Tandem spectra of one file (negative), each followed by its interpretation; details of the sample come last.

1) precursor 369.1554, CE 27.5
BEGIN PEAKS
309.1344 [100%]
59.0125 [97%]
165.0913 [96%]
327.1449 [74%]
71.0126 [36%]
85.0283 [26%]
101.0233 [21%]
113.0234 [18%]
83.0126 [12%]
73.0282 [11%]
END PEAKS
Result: Ion formula C18H25O8-; adduct and structure open.
Assigned peaks: 165.0913: C10H13O2-; 309.1344: C16H21O6- (C2H4O2 lost); 327.1449: C16H23O7- (C2H2O lost)

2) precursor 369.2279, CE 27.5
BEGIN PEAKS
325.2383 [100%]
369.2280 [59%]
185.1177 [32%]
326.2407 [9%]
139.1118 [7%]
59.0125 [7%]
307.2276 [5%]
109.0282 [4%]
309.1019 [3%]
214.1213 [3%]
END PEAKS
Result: Likely formula C20H34O6 ([M-H]-, ion C20H33O6-).
Assigned peaks: 185.1177: C10H17O3-; 307.2276: C19H31O3- (CH2O3 lost); 325.2383: C19H33O4- (CO2 lost); 369.2280: C20H33O6- precursor

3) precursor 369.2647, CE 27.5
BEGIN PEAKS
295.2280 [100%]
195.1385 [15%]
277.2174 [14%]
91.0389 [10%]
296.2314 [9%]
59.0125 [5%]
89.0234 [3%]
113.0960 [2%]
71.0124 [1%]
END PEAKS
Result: Ion formula C21H37O5-; adduct and structure open.
Assigned peaks: 195.1385: C12H19O2-; 277.2174: C18H29O2- (C3H8O3 lost); 295.2280: C18H31O3- (C3H6O2 lost)

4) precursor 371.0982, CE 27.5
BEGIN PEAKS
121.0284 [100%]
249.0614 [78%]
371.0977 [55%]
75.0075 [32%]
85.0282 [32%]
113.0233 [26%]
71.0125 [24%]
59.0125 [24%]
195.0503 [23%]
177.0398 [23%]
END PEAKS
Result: Level 2: 6-(3-benzoyloxy-2-hydroxypropoxy)-3,4,5-trihydroxyoxane-2-carboxylic acid | C16H20O10 | [M-H]- | O=C(OCC(O)COC1OC(C(=O)O)C(O)C(O)C1O)c1ccccc1 Isomers are not excluded.
Assigned peaks: 249.0614: C9H13O8-; 371.0977: C16H19O10- precursor

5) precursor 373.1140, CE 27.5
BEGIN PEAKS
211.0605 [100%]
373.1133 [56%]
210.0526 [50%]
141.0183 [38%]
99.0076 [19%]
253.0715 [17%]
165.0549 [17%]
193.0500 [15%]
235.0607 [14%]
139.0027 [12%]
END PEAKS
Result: Likely formula C16H22O10 ([M-H]-, ion C16H21O10-).
Assigned peaks: 165.0549: C9H9O3-; 193.0500: C10H9O4-; 210.0526: C10H10O5-•; 211.0605: C10H11O5-; 235.0607: C12H11O5-; 253.0715: C12H13O6-; 373.1133: C16H21O10- precursor

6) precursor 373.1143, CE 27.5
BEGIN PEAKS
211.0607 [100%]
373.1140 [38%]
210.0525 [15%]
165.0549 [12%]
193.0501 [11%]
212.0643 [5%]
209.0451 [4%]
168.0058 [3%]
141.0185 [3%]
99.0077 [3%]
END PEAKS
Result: Likely formula C16H22O10 ([M-H]-, ion C16H21O10-).
Assigned peaks: 165.0549: C9H9O3-; 193.0501: C10H9O4-; 210.0525: C10H10O5-•; 211.0607: C10H11O5-; 373.1140: C16H21O10- precursor

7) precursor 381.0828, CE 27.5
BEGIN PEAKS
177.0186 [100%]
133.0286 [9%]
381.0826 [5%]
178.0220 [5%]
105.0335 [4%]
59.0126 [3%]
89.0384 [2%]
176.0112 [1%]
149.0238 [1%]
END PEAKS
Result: Likely formula C17H18O10 ([M-H]-, ion C17H17O10-).
Structure candidates for C17H18O10 [M-H]-, most likely first: CC(=O)OCC1OC(Oc2cc3oc(=O)ccc3cc2O)C(O)C(O)C1O (in silico), p=0.09; CC(=O)OCC1OC(Oc2c(O)ccc3ccc(=O)oc23)C(O)C(O)C1O, p=0.04; something else, p=0.87
Assigned peaks: 133.0286: C8H5O2-; 177.0186: C9H5O4-; 381.0826: C17H17O10- precursor

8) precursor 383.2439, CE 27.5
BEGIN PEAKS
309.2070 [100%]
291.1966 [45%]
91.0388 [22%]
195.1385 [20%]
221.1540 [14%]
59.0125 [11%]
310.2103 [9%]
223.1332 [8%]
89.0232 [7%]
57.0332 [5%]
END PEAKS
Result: Ion formula C21H35O6-; adduct and structure open.
Assigned peaks: 195.1385: C12H19O2-; 221.1540: C14H21O2-; 223.1332: C13H19O3-; 291.1966: C18H27O3- (C3H8O3 lost); 309.2070: C18H29O4- (C3H6O2 lost)

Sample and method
Organism listed for the study: Indigofera bungeana
MS platform: Q Exactive
Dataset: Reference metabolome of Indigofera bungeana, several tissues, redundant spectra removed
